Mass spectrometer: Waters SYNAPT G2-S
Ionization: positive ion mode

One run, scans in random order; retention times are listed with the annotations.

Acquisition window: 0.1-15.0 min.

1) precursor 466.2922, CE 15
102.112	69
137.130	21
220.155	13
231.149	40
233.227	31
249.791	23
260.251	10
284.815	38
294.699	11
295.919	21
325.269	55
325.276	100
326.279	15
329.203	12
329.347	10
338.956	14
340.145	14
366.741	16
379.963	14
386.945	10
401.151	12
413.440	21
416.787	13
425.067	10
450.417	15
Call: Fragments are those of a lysophosphatidylethanolamine. Mass fits LPE 17:1, C22H44NO7P, as [M+H]+. RT 8.5 min.
Annotated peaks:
325.276: C20H37O3+
233.227: C17H29+
220.155: C10H22NO4+

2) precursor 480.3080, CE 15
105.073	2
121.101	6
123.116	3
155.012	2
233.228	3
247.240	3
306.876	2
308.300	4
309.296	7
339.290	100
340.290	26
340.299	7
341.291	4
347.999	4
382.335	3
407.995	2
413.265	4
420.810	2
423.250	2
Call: Lipid: LPE 18:1 (C23H46NO7P, [M+H]+). RT 8.7 min.
Annotated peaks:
339.290: C21H39O3+
121.101: C9H13+

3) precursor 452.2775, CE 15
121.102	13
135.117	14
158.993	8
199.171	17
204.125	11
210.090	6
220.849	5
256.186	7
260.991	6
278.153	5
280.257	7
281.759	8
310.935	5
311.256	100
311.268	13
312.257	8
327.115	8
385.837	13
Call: [M+H]+ of LPE 16:1, C21H42NO7P (rule-based lipid annotation). The chain is known only by its carbons and double bonds. RT 8.3 min.
Annotated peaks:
311.256: C19H35O3+
278.153: C12H25NO4P+
210.090: C7H17NO4P+
204.125: C9H18NO4+
199.171: C12H23O2+
135.117: C10H15+
121.102: C9H13+

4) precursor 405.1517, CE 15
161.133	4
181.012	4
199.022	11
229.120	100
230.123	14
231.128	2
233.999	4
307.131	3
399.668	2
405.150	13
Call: C19H26NaO8+; most likely C19H26O8 as [M+Na]+. No structure assigned. Confidence 0.97. RT 7.2 min.
Annotated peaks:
405.150: C19H26NaO8+ precursor
229.120: C13H18NaO2+
199.022: C6H8NaO6+
161.133: C12H17+
Candidates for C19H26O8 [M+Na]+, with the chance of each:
CC(C)Cc1ccc(C(C)C(=O)OC2OC(C(=O)O)C(O)C(O)C2O)cc1 (0.48)
none of these (0.52)

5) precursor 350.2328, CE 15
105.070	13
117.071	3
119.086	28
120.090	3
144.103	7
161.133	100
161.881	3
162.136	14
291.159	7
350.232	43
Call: Ion formula C20H32NO4+; adduct and structure open. Confidence 0.99. RT 6.9 min.
Annotated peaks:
350.232: C20H32NO4+ precursor
291.159: C17H23O4+ (loss of C3H9N)
161.133: C12H17+
144.103: C7H14NO2+
119.086: C9H11+
105.070: C8H9+

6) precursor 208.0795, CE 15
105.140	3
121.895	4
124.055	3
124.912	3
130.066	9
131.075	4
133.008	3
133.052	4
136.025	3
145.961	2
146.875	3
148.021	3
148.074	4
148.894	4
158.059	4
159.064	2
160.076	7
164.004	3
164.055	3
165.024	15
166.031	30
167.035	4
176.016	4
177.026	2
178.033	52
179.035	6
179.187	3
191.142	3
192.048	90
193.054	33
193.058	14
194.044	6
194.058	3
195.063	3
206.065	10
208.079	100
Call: C11H14NOS+; most likely C11H13NOS as [M+H]+. No structure assigned. Confidence 0.88. RT 7.3 min.
Annotated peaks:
208.079: C11H14NOS+ precursor
192.048: C10H10NOS+ (loss of CH4)
178.033: C9H8NOS+ (loss of C2H6)
166.031: C8H8NOS+ (loss of C3H6)
160.076: C10H10NO+ (loss of CH4S)
158.059: C10H8NO+ (loss of CH6S)
130.066: C9H8N+ (loss of C2H6OS)
